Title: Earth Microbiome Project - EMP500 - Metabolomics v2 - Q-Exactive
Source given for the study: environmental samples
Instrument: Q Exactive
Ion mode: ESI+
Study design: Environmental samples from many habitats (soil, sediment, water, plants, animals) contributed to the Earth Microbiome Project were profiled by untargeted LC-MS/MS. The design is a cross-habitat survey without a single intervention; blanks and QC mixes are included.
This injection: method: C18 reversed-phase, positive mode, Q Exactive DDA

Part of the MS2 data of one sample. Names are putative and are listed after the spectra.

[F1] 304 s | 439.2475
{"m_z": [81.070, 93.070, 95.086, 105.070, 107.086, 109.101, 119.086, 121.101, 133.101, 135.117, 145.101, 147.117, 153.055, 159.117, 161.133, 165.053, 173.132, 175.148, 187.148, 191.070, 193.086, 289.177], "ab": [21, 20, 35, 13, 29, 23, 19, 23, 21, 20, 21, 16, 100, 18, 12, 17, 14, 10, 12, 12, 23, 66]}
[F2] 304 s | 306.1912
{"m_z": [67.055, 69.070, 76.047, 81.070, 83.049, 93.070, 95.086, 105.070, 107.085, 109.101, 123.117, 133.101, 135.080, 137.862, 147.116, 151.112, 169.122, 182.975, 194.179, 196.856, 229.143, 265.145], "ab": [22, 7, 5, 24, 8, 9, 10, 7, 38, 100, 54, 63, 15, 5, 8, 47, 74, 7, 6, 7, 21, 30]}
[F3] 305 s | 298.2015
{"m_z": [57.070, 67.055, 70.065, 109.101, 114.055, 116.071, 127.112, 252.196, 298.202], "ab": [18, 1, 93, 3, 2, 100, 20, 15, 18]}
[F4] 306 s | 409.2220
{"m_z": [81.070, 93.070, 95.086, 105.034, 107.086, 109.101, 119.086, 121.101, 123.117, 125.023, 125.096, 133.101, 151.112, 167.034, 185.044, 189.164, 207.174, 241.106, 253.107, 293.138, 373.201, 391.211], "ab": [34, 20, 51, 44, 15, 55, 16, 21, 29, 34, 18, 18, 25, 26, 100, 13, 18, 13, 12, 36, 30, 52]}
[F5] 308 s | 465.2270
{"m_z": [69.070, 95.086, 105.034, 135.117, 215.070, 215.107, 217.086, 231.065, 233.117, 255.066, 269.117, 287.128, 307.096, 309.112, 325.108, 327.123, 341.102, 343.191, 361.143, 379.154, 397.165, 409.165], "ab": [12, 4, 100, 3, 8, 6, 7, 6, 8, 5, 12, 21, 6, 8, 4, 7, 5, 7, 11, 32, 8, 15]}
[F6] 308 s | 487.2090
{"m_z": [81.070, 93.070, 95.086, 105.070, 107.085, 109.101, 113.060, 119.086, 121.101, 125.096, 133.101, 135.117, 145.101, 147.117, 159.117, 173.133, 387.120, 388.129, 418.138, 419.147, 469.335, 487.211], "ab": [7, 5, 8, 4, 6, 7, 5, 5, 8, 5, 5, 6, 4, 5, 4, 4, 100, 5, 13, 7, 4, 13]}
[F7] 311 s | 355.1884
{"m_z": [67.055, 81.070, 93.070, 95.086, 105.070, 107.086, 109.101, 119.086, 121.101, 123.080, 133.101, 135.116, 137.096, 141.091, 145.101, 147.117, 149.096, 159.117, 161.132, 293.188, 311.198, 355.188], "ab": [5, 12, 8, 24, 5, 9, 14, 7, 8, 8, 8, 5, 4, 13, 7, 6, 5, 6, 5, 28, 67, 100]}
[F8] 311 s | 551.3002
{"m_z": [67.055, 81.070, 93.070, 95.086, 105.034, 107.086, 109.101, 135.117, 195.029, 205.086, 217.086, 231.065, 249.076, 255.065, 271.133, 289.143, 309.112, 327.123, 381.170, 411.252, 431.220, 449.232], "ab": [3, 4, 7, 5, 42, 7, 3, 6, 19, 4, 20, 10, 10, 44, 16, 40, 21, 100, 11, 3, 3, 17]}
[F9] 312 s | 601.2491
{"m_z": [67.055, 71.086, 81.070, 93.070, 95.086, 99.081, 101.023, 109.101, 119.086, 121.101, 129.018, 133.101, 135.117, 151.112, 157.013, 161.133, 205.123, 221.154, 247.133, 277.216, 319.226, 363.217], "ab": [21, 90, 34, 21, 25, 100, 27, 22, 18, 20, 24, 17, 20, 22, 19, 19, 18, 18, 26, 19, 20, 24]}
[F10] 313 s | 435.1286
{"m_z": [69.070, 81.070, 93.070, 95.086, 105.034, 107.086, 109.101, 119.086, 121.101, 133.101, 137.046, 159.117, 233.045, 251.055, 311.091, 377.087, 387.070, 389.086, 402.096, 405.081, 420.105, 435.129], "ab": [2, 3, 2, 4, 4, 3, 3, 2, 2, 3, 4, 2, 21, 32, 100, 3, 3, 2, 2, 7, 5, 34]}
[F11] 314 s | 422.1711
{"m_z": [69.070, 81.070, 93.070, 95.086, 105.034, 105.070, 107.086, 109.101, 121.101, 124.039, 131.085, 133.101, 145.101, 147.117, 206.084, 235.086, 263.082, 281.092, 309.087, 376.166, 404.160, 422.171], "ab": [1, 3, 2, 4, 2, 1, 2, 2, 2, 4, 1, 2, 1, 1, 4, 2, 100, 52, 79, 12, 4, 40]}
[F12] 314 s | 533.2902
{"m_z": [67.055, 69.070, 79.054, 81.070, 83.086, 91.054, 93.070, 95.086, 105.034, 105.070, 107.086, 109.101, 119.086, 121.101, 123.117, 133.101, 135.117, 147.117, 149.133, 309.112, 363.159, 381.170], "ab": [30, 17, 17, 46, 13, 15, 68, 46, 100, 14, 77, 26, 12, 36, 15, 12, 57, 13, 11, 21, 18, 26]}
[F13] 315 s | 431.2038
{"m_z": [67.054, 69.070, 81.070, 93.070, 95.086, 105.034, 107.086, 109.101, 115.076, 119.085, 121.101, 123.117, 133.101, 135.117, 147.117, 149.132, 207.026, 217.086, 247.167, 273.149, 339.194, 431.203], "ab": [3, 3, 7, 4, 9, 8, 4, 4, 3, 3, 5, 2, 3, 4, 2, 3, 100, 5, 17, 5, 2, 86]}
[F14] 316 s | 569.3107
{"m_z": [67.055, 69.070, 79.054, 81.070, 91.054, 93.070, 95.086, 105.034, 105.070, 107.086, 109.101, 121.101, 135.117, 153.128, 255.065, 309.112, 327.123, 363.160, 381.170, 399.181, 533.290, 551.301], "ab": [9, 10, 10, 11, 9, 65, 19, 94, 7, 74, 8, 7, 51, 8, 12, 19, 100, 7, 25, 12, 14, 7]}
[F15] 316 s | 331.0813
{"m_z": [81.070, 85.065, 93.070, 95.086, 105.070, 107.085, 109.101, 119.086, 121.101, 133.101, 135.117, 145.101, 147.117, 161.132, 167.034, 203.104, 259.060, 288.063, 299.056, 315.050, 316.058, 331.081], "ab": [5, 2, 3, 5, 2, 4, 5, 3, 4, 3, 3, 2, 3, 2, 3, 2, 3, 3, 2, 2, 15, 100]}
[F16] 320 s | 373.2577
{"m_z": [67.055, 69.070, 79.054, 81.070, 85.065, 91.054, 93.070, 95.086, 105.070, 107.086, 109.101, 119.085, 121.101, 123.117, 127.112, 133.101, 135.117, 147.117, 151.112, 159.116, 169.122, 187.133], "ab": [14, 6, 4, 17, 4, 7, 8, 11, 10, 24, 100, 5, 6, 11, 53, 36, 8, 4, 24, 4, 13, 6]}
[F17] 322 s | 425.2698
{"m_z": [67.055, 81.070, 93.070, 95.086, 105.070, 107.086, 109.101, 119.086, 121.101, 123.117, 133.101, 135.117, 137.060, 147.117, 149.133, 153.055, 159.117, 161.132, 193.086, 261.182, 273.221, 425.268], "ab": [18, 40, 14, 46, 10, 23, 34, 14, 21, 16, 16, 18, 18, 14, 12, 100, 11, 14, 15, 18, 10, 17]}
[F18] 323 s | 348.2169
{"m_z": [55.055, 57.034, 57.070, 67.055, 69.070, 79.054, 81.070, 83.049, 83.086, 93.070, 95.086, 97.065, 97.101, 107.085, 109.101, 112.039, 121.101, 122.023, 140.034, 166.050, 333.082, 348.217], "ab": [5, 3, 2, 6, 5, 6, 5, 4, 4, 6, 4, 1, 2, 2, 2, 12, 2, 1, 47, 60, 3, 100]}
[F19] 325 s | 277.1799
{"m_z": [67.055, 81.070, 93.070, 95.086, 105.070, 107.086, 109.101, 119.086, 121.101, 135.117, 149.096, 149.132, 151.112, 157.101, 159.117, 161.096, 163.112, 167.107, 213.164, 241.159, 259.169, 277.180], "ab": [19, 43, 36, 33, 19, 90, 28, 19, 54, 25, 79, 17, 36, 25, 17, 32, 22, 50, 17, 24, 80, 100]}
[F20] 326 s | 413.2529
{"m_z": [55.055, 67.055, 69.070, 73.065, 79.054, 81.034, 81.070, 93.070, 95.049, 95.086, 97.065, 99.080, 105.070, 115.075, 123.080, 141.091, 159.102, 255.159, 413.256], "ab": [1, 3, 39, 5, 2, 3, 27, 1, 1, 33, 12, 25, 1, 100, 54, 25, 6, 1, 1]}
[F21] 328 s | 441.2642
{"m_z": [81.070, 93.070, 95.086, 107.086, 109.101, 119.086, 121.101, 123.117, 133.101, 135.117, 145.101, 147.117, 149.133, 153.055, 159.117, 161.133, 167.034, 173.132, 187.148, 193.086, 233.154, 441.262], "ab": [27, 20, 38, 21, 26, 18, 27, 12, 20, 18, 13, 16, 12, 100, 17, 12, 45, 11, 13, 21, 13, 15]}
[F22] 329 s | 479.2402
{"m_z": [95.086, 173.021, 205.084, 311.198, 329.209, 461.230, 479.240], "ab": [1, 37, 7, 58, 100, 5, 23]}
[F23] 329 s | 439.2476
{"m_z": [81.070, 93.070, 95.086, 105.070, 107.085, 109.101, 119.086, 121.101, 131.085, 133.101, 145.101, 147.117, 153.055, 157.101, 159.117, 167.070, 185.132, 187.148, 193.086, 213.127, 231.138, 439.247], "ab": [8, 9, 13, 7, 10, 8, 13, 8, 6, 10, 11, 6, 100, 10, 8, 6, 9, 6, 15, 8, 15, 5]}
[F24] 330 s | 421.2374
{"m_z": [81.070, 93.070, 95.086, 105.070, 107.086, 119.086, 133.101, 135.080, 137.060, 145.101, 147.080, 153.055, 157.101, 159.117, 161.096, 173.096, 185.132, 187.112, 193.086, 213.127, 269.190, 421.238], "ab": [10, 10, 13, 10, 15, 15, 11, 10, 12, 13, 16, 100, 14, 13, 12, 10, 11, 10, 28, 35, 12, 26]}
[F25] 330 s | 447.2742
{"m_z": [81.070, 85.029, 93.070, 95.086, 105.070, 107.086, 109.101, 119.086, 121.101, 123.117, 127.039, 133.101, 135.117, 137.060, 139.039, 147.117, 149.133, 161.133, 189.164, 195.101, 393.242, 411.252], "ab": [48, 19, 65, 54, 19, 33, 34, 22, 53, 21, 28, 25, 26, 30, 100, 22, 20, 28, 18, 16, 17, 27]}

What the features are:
F1 (439.2475): The ion is C27H35O5+.
Annotated peaks: m/z 81.070 C6H9+ | m/z 93.070 C7H9+ | m/z 95.086 C7H11+ | m/z 105.070 C8H9+ | m/z 107.086 C8H11+ | m/z 109.101 C8H13+ | m/z 119.086 C9H11+ | m/z 133.101 C10H13+ | m/z 135.117 C10H15+ | m/z 145.101 C11H13+ | m/z 147.117 C11H15+ | m/z 153.055 C8H9O3+ | m/z 159.117 C12H15+ | m/z 161.133 C12H17+ | m/z 173.132 C13H17+ | m/z 175.148 C13H19+ | m/z 187.148 C14H19+ | m/z 191.070 C11H11O3+ | m/z 193.086 C11H13O3+
F2 (306.1912): Ion C14H28NO6+, likely [M+NH4]+ of C14H24O6; structure open.
Annotated peaks: m/z 67.055 C5H7+ | m/z 69.070 C5H9+ | m/z 81.070 C6H9+ | m/z 83.049 C5H7O+ | m/z 93.070 C7H9+ | m/z 95.086 C7H11+ | m/z 105.070 C8H9+ | m/z 107.085 C8H11+ | m/z 109.101 C8H13+ | m/z 123.117 C9H15+ | m/z 133.101 C10H13+ | m/z 135.080 C9H11O+ | m/z 147.116 C11H15+ | m/z 151.112 C10H15O+ | m/z 169.122 C10H17O2+ | m/z 229.143 C12H21O4+ (loss of C2H7NO2)
F3 (298.2015): Ion C16H28NO4+, likely [M+H]+ of C16H27NO4; structure open. Likely class: Carboxylic acids and derivatives.
Annotated peaks: m/z 57.070 C4H9+ | m/z 70.065 C4H8N+ | m/z 116.071 C5H10NO2+ | m/z 127.112 C8H15O+ | m/z 252.196 C15H26NO2+ (loss of CH2O2) | m/z 298.202 C16H28NO4+ precursor
F4 (409.2220): Ion C22H33O7+, likely [M+H]+ of C22H32O7; structure open.
Annotated peaks: m/z 81.070 C6H9+ | m/z 93.070 C7H9+ | m/z 95.086 C7H11+ | m/z 105.034 C7H5O+ | m/z 107.086 C8H11+ | m/z 109.101 C8H13+ | m/z 119.086 C9H11+ | m/z 123.117 C9H15+ | m/z 125.023 C6H5O3+ | m/z 125.096 C8H13O+ | m/z 133.101 C10H13+ | m/z 151.112 C10H15O+ | m/z 167.034 C8H7O4+ | m/z 185.044 C8H9O5+ | m/z 189.164 C14H21+ | m/z 207.174 C14H23O+ | m/z 241.106 C12H17O5+ | m/z 253.107 C13H17O5+ | m/z 293.138 C16H21O5+ | m/z 373.201 C22H29O5+ (loss of 2 H2O) | m/z 391.211 C22H31O6+ (loss of H2O)
F5 (465.2270): The ion is C28H33O6+.
Annotated peaks: m/z 69.070 C5H9+ | m/z 95.086 C7H11+ | m/z 105.034 C7H5O+ | m/z 215.070 C13H11O3+ | m/z 215.107 C14H15O2+ | m/z 217.086 C13H13O3+ | m/z 231.065 C13H11O4+ | m/z 233.117 C14H17O3+ | m/z 255.066 C15H11O4+ | m/z 269.117 C17H17O3+ | m/z 287.128 C17H19O4+ | m/z 307.096 C19H15O4+ | m/z 309.112 C19H17O4+ | m/z 325.108 C19H17O5+ | m/z 327.123 C19H19O5+ | m/z 341.102 C19H17O6+ | m/z 343.191 C21H27O4+ | m/z 361.143 C23H21O4+ | m/z 379.154 C23H23O5+ (loss of C5H10O) | m/z 397.165 C23H25O6+ (loss of C5H8) | m/z 409.165 C24H25O6+ (loss of C4H8)
F6 (487.2090): The ion is C28H32NaO6+. Another ion of the same compound would help confirm this.
Annotated peaks: m/z 81.070 C6H9+ | m/z 93.070 C7H9+ | m/z 95.086 C7H11+ | m/z 107.085 C8H11+ | m/z 109.101 C8H13+ | m/z 113.060 C6H9O2+ | m/z 119.086 C9H11+ | m/z 125.096 C8H13O+ | m/z 133.101 C10H13+ | m/z 135.117 C10H15+ | m/z 147.117 C11H15+ | m/z 159.117 C12H15+ | m/z 387.120 C22H20NaO5+ | m/z 418.138 C23H23NaO6+• | m/z 419.147 C23H24NaO6+ (loss of C5H8) | m/z 487.211 C28H32NaO6+ precursor
F7 (355.1884): Ion C20H28NaO4+, likely [M+Na]+ of C20H28O4; structure open.
Annotated peaks: m/z 67.055 C5H7+ | m/z 81.070 C6H9+ | m/z 93.070 C7H9+ | m/z 95.086 C7H11+ | m/z 105.070 C8H9+ | m/z 107.086 C8H11+ | m/z 109.101 C8H13+ | m/z 119.086 C9H11+ | m/z 123.080 C8H11O+ | m/z 133.101 C10H13+ | m/z 135.116 C10H15+ | m/z 137.096 C9H13O+ | m/z 141.091 C8H13O2+ | m/z 145.101 C11H13+ | m/z 147.117 C11H15+ | m/z 149.096 C10H13O+ | m/z 159.117 C12H15+ | m/z 161.132 C12H17+ | m/z 293.188 C19H26NaO+ (loss of CH2O3) | m/z 311.198 C19H28NaO2+ (loss of CO2) | m/z 355.188 C20H28NaO4+ precursor
F8 (551.3002): The ion is C33H43O7+.
Annotated peaks: m/z 93.070 C7H9+ | m/z 95.086 C7H11+ | m/z 105.034 C7H5O+ | m/z 107.086 C8H11+ | m/z 135.117 C10H15+ | m/z 195.029 C9H7O5+ | m/z 217.086 C13H13O3+ | m/z 231.065 C13H11O4+ | m/z 249.076 C13H13O5+ | m/z 255.065 C15H11O4+ | m/z 271.133 C17H19O3+ | m/z 289.143 C17H21O4+ | m/z 309.112 C19H17O4+ | m/z 327.123 C19H19O5+ | m/z 381.170 C23H25O5+ | m/z 449.232 C28H33O5+
F9 (601.2491): Tentative composition C28H41O14+.
Annotated peaks: m/z 67.055 C5H7+ | m/z 71.086 C5H11+ | m/z 81.070 C6H9+ | m/z 93.070 C7H9+ | m/z 95.086 C7H11+ | m/z 99.081 C6H11O+ | m/z 101.023 C4H5O3+ | m/z 109.101 C8H13+ | m/z 119.086 C9H11+ | m/z 129.018 C5H5O4+ | m/z 133.101 C10H13+ | m/z 135.117 C10H15+ | m/z 151.112 C10H15O+ | m/z 157.013 C6H5O5+ | m/z 161.133 C12H17+ | m/z 205.123 C13H17O2+ | m/z 221.154 C14H21O2+ | m/z 247.133 C15H19O3+ | m/z 277.216 C18H29O2+ | m/z 319.226 C20H31O3+ | m/z 363.217 C21H31O5+
F10 (435.1286): Tentative composition C21H23O10+.
Annotated peaks: m/z 105.034 C7H5O+ | m/z 233.045 C12H9O5+ | m/z 251.055 C12H11O6+ | m/z 311.091 C18H15O5+ | m/z 405.081 C19H17O10+ (loss of C2H6) | m/z 435.129 C21H23O10+ precursor
Structure candidates for C21H22O10 [M+H]+, most likely first: COc1cc(-c2oc3c(OC)c(O)c(OC)c(O)c3c(=O)c2OC)cc(OC)c1OC: 0.15 | none of these: 0.85
F11 (422.1711): Ion C23H24N3O5+, likely [M+H]+ of C23H23N3O5; structure open.
Annotated peaks: m/z 263.082 C16H11N2O2+ | m/z 281.092 C16H13N2O3+ | m/z 309.087 C17H13N2O4+ | m/z 376.166 C22H22N3O3+ (loss of CH2O2) | m/z 404.160 C23H22N3O4+ (loss of H2O) | m/z 422.171 C23H24N3O5+ precursor
F12 (533.2902): The ion is C33H41O6+.
Annotated peaks: m/z 67.055 C5H7+ | m/z 69.070 C5H9+ | m/z 79.054 C6H7+ | m/z 81.070 C6H9+ | m/z 83.086 C6H11+ | m/z 91.054 C7H7+ | m/z 93.070 C7H9+ | m/z 95.086 C7H11+ | m/z 105.034 C7H5O+ | m/z 105.070 C8H9+ | m/z 107.086 C8H11+ | m/z 109.101 C8H13+ | m/z 119.086 C9H11+ | m/z 123.117 C9H15+ | m/z 133.101 C10H13+ | m/z 135.117 C10H15+ | m/z 147.117 C11H15+ | m/z 149.133 C11H17+ | m/z 309.112 C19H17O4+ | m/z 363.159 C23H23O4+ | m/z 381.170 C23H25O5+
F13 (431.2038): Ion C22H32NaO7+, likely [M+Na]+ of C22H32O7; structure open.
Annotated peaks: m/z 81.070 C6H9+ | m/z 93.070 C7H9+ | m/z 95.086 C7H11+ | m/z 105.034 C7H5O+ | m/z 109.101 C8H13+ | m/z 135.117 C10H15+ | m/z 207.026 C8H8NaO5+ | m/z 217.086 C13H13O3+ | m/z 247.167 C14H24NaO2+ | m/z 273.149 C17H21O3+ | m/z 431.203 C22H32NaO7+ precursor
F14 (569.3107): The ion is C33H45O8+.
Annotated peaks: m/z 67.055 C5H7+ | m/z 69.070 C5H9+ | m/z 79.054 C6H7+ | m/z 81.070 C6H9+ | m/z 91.054 C7H7+ | m/z 93.070 C7H9+ | m/z 95.086 C7H11+ | m/z 105.034 C7H5O+ | m/z 105.070 C8H9+ | m/z 107.086 C8H11+ | m/z 109.101 C8H13+ | m/z 135.117 C10H15+ | m/z 153.128 C10H17O+ | m/z 255.065 C15H11O4+ | m/z 309.112 C19H17O4+ | m/z 327.123 C19H19O5+ | m/z 363.160 C23H23O4+ | m/z 381.170 C23H25O5+ | m/z 399.181 C23H27O6+ | m/z 533.290 C33H41O6+ (loss of 2 H2O) | m/z 551.301 C33H43O7+ (loss of H2O)
F15 (331.0813): The ion is C17H15O7+.
Annotated peaks: m/z 81.070 C6H9+ | m/z 85.065 C5H9O+ | m/z 93.070 C7H9+ | m/z 105.070 C8H9+ | m/z 119.086 C9H11+ | m/z 167.034 C8H7O4+ | m/z 259.060 C14H11O5+ (loss of C3H4O2) | m/z 288.063 C15H12O6+• | m/z 299.056 C16H11O6+ (loss of CH4O) | m/z 315.050 C16H11O7+ (loss of CH4) | m/z 316.058 C16H12O7+• | m/z 331.081 C17H15O7+ precursor
F16 (373.2577): The ion is C20H37O6+.
Annotated peaks: m/z 67.055 C5H7+ | m/z 69.070 C5H9+ | m/z 81.070 C6H9+ | m/z 91.054 C7H7+ | m/z 93.070 C7H9+ | m/z 95.086 C7H11+ | m/z 105.070 C8H9+ | m/z 107.086 C8H11+ | m/z 109.101 C8H13+ | m/z 119.085 C9H11+ | m/z 123.117 C9H15+ | m/z 127.112 C8H15O+ | m/z 133.101 C10H13+ | m/z 135.117 C10H15+ | m/z 147.117 C11H15+ | m/z 151.112 C10H15O+ | m/z 169.122 C10H17O2+ | m/z 187.133 C10H19O3+
Structure candidates, most likely first: verbalactone, CCCCCC1CC(O)CC(=O)OC(CCCCC)CC(O)CC(=O)O1 as [M+H]+: 0.09 | 4-Hydroxy-10-methyl-2-oxecanone, CC1CCCCCC(O)CC(=O)O1 as [2M+H]+: 0.04 | 4-hydroxy-6-(3-methylbutyl)oxan-2-one, CC(C)CCC1CC(O)CC(=O)O1 as [2M+H]+: 0.04 | 4-hydroxy-6-pentyloxan-2-one, CCCCCC1CC(O)CC(=O)O1 as [2M+H]+: 0.03 | none of these: 0.80
F17 (425.2698): The ion is C27H37O4+.
Annotated peaks: m/z 67.055 C5H7+ | m/z 81.070 C6H9+ | m/z 93.070 C7H9+ | m/z 95.086 C7H11+ | m/z 105.070 C8H9+ | m/z 107.086 C8H11+ | m/z 109.101 C8H13+ | m/z 119.086 C9H11+ | m/z 123.117 C9H15+ | m/z 133.101 C10H13+ | m/z 135.117 C10H15+ | m/z 137.060 C8H9O2+ | m/z 147.117 C11H15+ | m/z 149.133 C11H17+ | m/z 153.055 C8H9O3+ | m/z 159.117 C12H15+ | m/z 161.132 C12H17+ | m/z 193.086 C11H13O3+ | m/z 273.221 C19H29O+ | m/z 425.268 C27H37O4+ precursor
F18 (348.2169): The ion is C20H30NO4+.
Annotated peaks: m/z 55.055 C4H7+ | m/z 57.034 C3H5O+ | m/z 67.055 C5H7+ | m/z 69.070 C5H9+ | m/z 79.054 C6H7+ | m/z 81.070 C6H9+ | m/z 83.049 C5H7O+ | m/z 83.086 C6H11+ | m/z 93.070 C7H9+ | m/z 95.086 C7H11+ | m/z 112.039 C5H6NO2+ | m/z 140.034 C6H6NO3+ | m/z 166.050 C8H8NO3+ | m/z 348.217 C20H30NO4+ precursor
F19 (277.1799): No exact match. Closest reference: FA 18:2;O3 ([M+H-2H2O]+ 293.2111), shifted by -16.0313 (-CH4). Ion formula C17H25O3+. The scaffold is a hypothesis.
Annotated peaks: m/z 67.055 C5H7+ | m/z 81.070 C6H9+ | m/z 93.070 C7H9+ | m/z 95.086 C7H11+ | m/z 105.070 C8H9+ | m/z 107.086 C8H11+ | m/z 109.101 C8H13+ | m/z 119.086 C9H11+ | m/z 135.117 C10H15+ | m/z 149.096 C10H13O+ | m/z 149.132 C11H17+ | m/z 151.112 C10H15O+ | m/z 157.101 C12H13+ | m/z 159.117 C12H15+ | m/z 163.112 C11H15O+ | m/z 213.164 C16H21+ (loss of CH2O2 + H2O) | m/z 241.159 C17H21O+ (loss of 2 H2O) | m/z 259.169 C17H23O2+ (loss of H2O) | m/z 277.180 C17H25O3+ precursor
F20 (413.2529): The ion is C22H37O7+.
Annotated peaks: m/z 69.070 C5H9+ | m/z 73.065 C4H9O+ | m/z 81.070 C6H9+ | m/z 95.086 C7H11+ | m/z 97.065 C6H9O+ | m/z 99.080 C6H11O+ | m/z 115.075 C6H11O2+ | m/z 123.080 C8H11O+ | m/z 141.091 C8H13O2+ | m/z 159.102 C8H15O3+ | m/z 413.256 C22H37O7+ precursor
F21 (441.2642): The ion is C27H37O5+.
Annotated peaks: m/z 81.070 C6H9+ | m/z 93.070 C7H9+ | m/z 95.086 C7H11+ | m/z 107.086 C8H11+ | m/z 109.101 C8H13+ | m/z 119.086 C9H11+ | m/z 123.117 C9H15+ | m/z 133.101 C10H13+ | m/z 135.117 C10H15+ | m/z 145.101 C11H13+ | m/z 147.117 C11H15+ | m/z 149.133 C11H17+ | m/z 153.055 C8H9O3+ | m/z 159.117 C12H15+ | m/z 161.133 C12H17+ | m/z 167.034 C8H7O4+ | m/z 173.132 C13H17+ | m/z 187.148 C14H19+ | m/z 193.086 C11H13O3+ | m/z 233.154 C15H21O2+ | m/z 441.262 C27H37O5+ precursor
F22 (479.2402): Ion C27H36NaO6+, likely [M+Na]+ of C27H36O6; structure open.
Annotated peaks: m/z 173.021 C8H6NaO3+ | m/z 205.084 C10H14NaO3+ | m/z 311.198 C19H28NaO2+ | m/z 329.209 C19H30NaO3+ | m/z 461.230 C27H34NaO5+ (loss of H2O) | m/z 479.240 C27H36NaO6+ precursor
Structure candidates for C27H36O6 [M+Na]+, most likely first: Asiaticusinol C, C=C(CCC=C(C)CCC=C(C)C(=O)O)C(O)CCC(C)=CCc1cc(C(=O)O)ccc1O: 0.07 | Asiaticusinol B, CC(=CCc1cc(C(=O)O)ccc1O)CC=CC(C)(O)CCC=C(C)CCC=C(C)C(=O)O: 0.05 | CC(C)=CCCC(=CC(O)CC(C)=CCCC(C)=CCc1cc(C(=O)O)ccc1O)C(=O)O (in silico): 0.03 | none of these: 0.85
F23 (439.2476): The ion is C27H35O5+.
Annotated peaks: m/z 81.070 C6H9+ | m/z 93.070 C7H9+ | m/z 95.086 C7H11+ | m/z 105.070 C8H9+ | m/z 107.085 C8H11+ | m/z 109.101 C8H13+ | m/z 119.086 C9H11+ | m/z 131.085 C10H11+ | m/z 133.101 C10H13+ | m/z 145.101 C11H13+ | m/z 147.117 C11H15+ | m/z 153.055 C8H9O3+ | m/z 157.101 C12H13+ | m/z 159.117 C12H15+ | m/z 167.070 C9H11O3+ | m/z 185.132 C14H17+ | m/z 187.148 C14H19+ | m/z 193.086 C11H13O3+ | m/z 213.127 C15H17O+ | m/z 231.138 C15H19O2+ | m/z 439.247 C27H35O5+ precursor
F24 (421.2374): Tentative composition C27H33O4+.
Annotated peaks: m/z 81.070 C6H9+ | m/z 93.070 C7H9+ | m/z 95.086 C7H11+ | m/z 105.070 C8H9+ | m/z 107.086 C8H11+ | m/z 119.086 C9H11+ | m/z 133.101 C10H13+ | m/z 135.080 C9H11O+ | m/z 137.060 C8H9O2+ | m/z 145.101 C11H13+ | m/z 147.080 C10H11O+ | m/z 153.055 C8H9O3+ | m/z 157.101 C12H13+ | m/z 159.117 C12H15+ | m/z 161.096 C11H13O+ | m/z 173.096 C12H13O+ | m/z 185.132 C14H17+ | m/z 187.112 C13H15O+ | m/z 193.086 C11H13O3+ | m/z 213.127 C15H17O+ | m/z 269.190 C19H25O+ | m/z 421.238 C27H33O4+ precursor
F25 (447.2742): The ion is C26H39O6+.
Annotated peaks: m/z 81.070 C6H9+ | m/z 85.029 C4H5O2+ | m/z 93.070 C7H9+ | m/z 95.086 C7H11+ | m/z 105.070 C8H9+ | m/z 107.086 C8H11+ | m/z 109.101 C8H13+ | m/z 119.086 C9H11+ | m/z 123.117 C9H15+ | m/z 127.039 C6H7O3+ | m/z 133.101 C10H13+ | m/z 135.117 C10H15+ | m/z 137.060 C8H9O2+ | m/z 139.039 C7H7O3+ | m/z 147.117 C11H15+ | m/z 149.133 C11H17+ | m/z 161.133 C12H17+ | m/z 189.164 C14H21+ | m/z 195.101 C11H15O3+ | m/z 393.242 C26H33O3+ (loss of 3 H2O) | m/z 411.252 C26H35O4+ (loss of 2 H2O)
